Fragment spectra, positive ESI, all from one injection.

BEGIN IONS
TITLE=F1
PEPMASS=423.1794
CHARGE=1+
81.0701 9 C6H9+
91.0541 4 C7H7+
93.0700 7 C7H9+
95.0856 7 C7H11+
105.0699 7 C8H9+
107.0857 8 C8H11+
109.1014 5 C8H13+
119.0857 25 C9H11+
121.1014 6 C9H13+
131.0857 9 C10H11+
133.1015 10 C10H13+
140.0346 5
145.1014 11 C11H13+
150.0776 4
159.0805 5 C11H11O+
159.1171 24 C12H15+
173.0966 6 C12H13O+
173.1328 12 C13H17+
187.1112 5 C13H15O+
201.1276 21 C14H17O+
203.1435 8 C14H19O+
205.0508 4 C11H9O4+
221.0453 11 C11H9O5+
223.0608 4 C11H11O5+
237.0756 8 C12H13O5+
395.1852 12 C24H27O5+ loss of CO
405.1706 5 C25H25O5+ loss of H2O
423.1806 100 C25H27O6+ precursor
END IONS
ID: Ion formula probably C25H27O6+. Elutes at 762 s.

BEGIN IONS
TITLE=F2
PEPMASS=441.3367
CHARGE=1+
81.0701 22 C6H9+
83.0858 8 C6H11+
93.0698 14 C7H9+
95.0857 51 C7H11+
105.0699 15 C8H9+
107.0857 19 C8H11+
109.1014 20 C8H13+
119.0857 16 C9H11+
121.0643 7 C8H9O+
121.1015 17 C9H13+
123.0418 17
123.1171 8 C9H15+
133.1014 16 C10H13+
135.0807 7 C9H11O+
135.1167 11 C10H15+
145.1015 10 C11H13+
147.1173 11 C11H15+
159.1172 13 C12H15+
163.1485 7 C12H19+
173.1327 7 C13H17+
175.1484 11 C13H19+
187.1488 10 C14H19+
189.1647 7 C14H21+
217.1591 9 C15H21O+
395.1870 7
405.3140 11 C29H41O+ loss of 2 H2O
423.3267 42 C29H43O2+ loss of H2O
441.3375 100 C29H45O3+ precursor
END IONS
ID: The ion is C29H45O3+. Elutes at 789 s.

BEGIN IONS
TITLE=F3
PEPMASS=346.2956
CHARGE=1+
74.0604 39 C3H8NO+
81.0701 3
83.0857 5 C6H11+
92.0707 65 C3H10NO2+
97.1014 4
102.0551 8 C4H8NO2+
118.0501 4
240.2690 24 C16H34N+
310.2736 20 C19H36NO2+ loss of 2 H2O
328.2848 100 C19H38NO3+ loss of H2O
346.2961 18 C19H40NO4+ precursor
END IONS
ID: Likely formula C19H39NO4 ([M+H]+, ion C19H40NO4+). Likely class: Fatty Acyls. Elutes at 761 s.
Possible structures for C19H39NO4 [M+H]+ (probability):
  CCCCCCCCCCCCCCC(O)C(=O)NC(CO)CO (in silico) 0.16
  none of these 0.84

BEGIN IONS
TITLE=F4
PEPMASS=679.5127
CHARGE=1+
86.0966 100 C5H12N+
89.0599 3
154.1593 16 C10H20N+
199.1808 67 C11H23N2O+
227.1758 75 C12H23N2O2+
267.2433 16 C16H31N2O+
295.2377 17 C17H31N2O2+
340.2601 36 C18H34N3O3+
408.3224 11 C23H42N3O3+
425.3488 9 C23H45N4O3+
453.3442 30 C24H45N4O4+
521.4061 12 C29H53N4O4+
538.4328 7 C29H56N5O4+
566.4284 24 C30H56N5O5+
634.4919 3
651.5169 5 C35H67N6O5+ loss of CO
END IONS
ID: Likely formula C36H66N6O6 ([M+H]+, ion C36H67N6O6+). Elutes at 766 s.
Possible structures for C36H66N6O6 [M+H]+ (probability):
  CC(C)CC1NC(=O)C(CC(C)C)NC(=O)C(CC(C)C)NC(=O)C(CC(C)C)NC(=O)C(CC(C)C)NC(=O)C(CC(C)C)NC1=O 0.30
  none of these 0.70

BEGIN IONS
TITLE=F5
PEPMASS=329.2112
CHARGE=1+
81.0703 3
95.0855 4
96.9953 6
123.0418 4
137.0577 4
171.0807 9 C12H11O+
183.0628 3
187.1120 100 C13H15O+
199.1120 6 C14H15O+
213.1277 11 C15H17O+
227.1435 8 C16H19O+
255.1200 7
269.1900 12 C19H25O+ loss of C2H4O2
329.2103 13 C21H29O3+ precursor
END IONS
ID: Likely formula C21H28O3 ([M+H]+, ion C21H29O3+). Likely class: Prenol lipids. Elutes at 787 s.
Possible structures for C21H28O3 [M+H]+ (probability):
  methyl 7-oxodehydroabietate, COC(=O)C1(C)CCCC2(C)c3ccc(C(C)C)cc3C(=O)CC12 0.36
  COC(=O)C1(C)CCCC2(C)c3cc(O)c(C(C)C)cc3C=CC12 0.06
  C=C(C)c1cc(O)cc2c1CCC1C(C)(C(=O)OC)CCCC21C 0.05
  none of these 0.53

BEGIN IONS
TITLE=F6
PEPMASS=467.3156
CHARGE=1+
81.0701 17 C6H9+
93.0698 10 C7H9+
95.0858 23 C7H11+
105.0699 17 C8H9+
107.0856 17 C8H11+
109.1013 17 C8H13+
119.0857 19 C9H11+
121.1012 14 C9H13+
123.0418 13
131.0856 13 C10H11+
133.1013 14 C10H13+
145.1014 14 C11H13+
147.1167 14 C11H15+
157.1017 12 C12H13+
171.1168 11 C13H15+
173.1329 20 C13H17+
175.1488 18 C13H19+
185.1330 10 C14H17+
187.1490 13 C14H19+
199.1481 22 C15H19+
201.1643 12 C15H21+
223.0948 10
385.2894 11
403.3005 17 C29H39O+ loss of CH2O2 + H2O
421.3111 34 C29H41O2+ loss of CH2O2
431.2964 41 C30H39O2+ loss of 2 H2O
449.3032 30 C30H41O3+ loss of H2O
467.3184 100 C30H43O4+ precursor
END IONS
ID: Level 3: related to the [M+H-H2O]+ ion of Asiatic Acid, CC1CCC2(C(=O)O)CCC3(C)C(=CCC4C5(C)CC(O)C(O)C(C)(CO)C5CCC43C)C2C1C, with -H4 (-4.0313 Da). That gives C30H43O4+. The scaffold is a hypothesis. Elutes at 767 s.

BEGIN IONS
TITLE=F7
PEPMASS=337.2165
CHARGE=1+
81.0701 12 C6H9+
93.0701 15 C7H9+
95.0856 28 C7H11+
105.0698 7 C8H9+
107.0858 13 C8H11+
109.1013 45 C8H13+
119.0857 9 C9H11+
121.1013 44 C9H13+
135.1168 7 C10H15+
145.1013 6 C11H13+
147.1170 7 C11H15+
172.0523 8
187.1119 15 C13H15O+
191.1065 6 C12H15O2+
195.0814 7 C14H11O+
215.1072 83 C14H15O2+
229.1226 27 C15H17O2+
235.1695 18 C15H23O2+
241.1229 9 C16H17O2+ loss of C7H12
243.1388 9 C16H19O2+ loss of C7H10
263.1429 9 C19H19O+ loss of C4H10O
267.1376 13 C18H19O2+ loss of C5H10
276.1508 8
277.1584 7 C20H21O+ loss of C3H8O
281.1538 10 C19H21O2+ loss of C4H8
295.1685 10 C20H23O2+ loss of C3H6
319.2053 20 C23H27O+ loss of H2O
337.2165 100 C23H29O2+ precursor
END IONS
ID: The ion is C23H29O2+. Elutes at 784 s.

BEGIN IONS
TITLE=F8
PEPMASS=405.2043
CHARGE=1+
81.0701 7 C6H9+
83.0859 2 C6H11+
93.0699 4 C7H9+
95.0857 10 C7H11+
105.0700 4 C8H9+
107.0857 6 C8H11+
109.1013 9 C8H13+
119.0858 2 C9H11+
121.1013 4 C9H13+
123.0805 4 C8H11O+
123.1167 2 C9H15+
133.1011 4 C10H13+
135.1165 2 C10H15+
137.1325 1 C10H17+
145.1014 5 C11H13+
147.1167 1 C11H15+
149.1323 2 C11H17+
159.1170 4 C12H15+
161.1329 1 C12H17+
175.1482 1 C13H19+
177.1284 1 C12H17O+
187.1488 2 C14H19+
201.1632 2 C15H21+
203.1793 1 C15H23+
269.0788 10 C14H14NaO4+
347.2572 5
361.2141 6 C23H30NaO2+ loss of CO2
405.2039 100 C24H30NaO4+ precursor
END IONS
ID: The ion is C24H30NaO4+. This ion alone may not settle the call. Elutes at 776 s.

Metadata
Species named by the depositors: Solanum lycopersicum
MS platform: Q Exactive
Study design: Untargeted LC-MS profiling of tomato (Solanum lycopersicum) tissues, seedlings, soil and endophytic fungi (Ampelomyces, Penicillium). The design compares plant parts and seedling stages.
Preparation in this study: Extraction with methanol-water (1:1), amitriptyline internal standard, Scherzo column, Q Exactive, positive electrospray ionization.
Extract: methanol-water (1:1)
Material: soil
Method: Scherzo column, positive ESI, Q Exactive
Data set: Tomato Endophyte Positive Mode
Tags: Tomato, Endophyte
